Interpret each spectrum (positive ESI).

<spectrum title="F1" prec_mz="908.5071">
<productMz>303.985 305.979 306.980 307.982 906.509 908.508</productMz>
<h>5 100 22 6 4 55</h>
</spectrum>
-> Unknown. Eluted at 627 s.

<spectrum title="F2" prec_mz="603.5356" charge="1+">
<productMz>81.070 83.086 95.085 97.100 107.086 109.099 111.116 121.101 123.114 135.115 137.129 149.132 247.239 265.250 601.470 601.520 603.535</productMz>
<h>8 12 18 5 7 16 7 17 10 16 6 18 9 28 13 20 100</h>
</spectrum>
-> The ion is C39H71O4+. Class: Glycerolipids. Eluted at 593 s.
Peak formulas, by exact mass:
- 603.535 C39H71O4+ precursor
- 265.250 C18H33O+
- 247.239 C18H31+
- 149.132 C11H17+
- 135.115 C10H15+
- 121.101 C9H13+
- 111.116 C8H15+
- 107.086 C8H11+
- 97.100 C7H13+
- 95.085 C7H11+
- 83.086 C6H11+
- 81.070 C6H9+

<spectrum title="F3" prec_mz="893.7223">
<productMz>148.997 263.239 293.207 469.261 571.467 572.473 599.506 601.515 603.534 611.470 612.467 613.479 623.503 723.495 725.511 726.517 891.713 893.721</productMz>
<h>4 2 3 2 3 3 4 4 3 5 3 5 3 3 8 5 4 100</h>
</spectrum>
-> No confident match or formula. Eluted at 655 s.

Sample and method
Source given for the study: food metagenome
MS platform: maXis
Sample: food source: plant; extract: ethanol-water (19:1); method: C18 reverse phase UHPLC, maXis Impact HD, ESI positive, LC-MS/MS; material: Extra fig jam from Puglia
Study: GFOP - Food - Italy - Italy plate1
MassIVE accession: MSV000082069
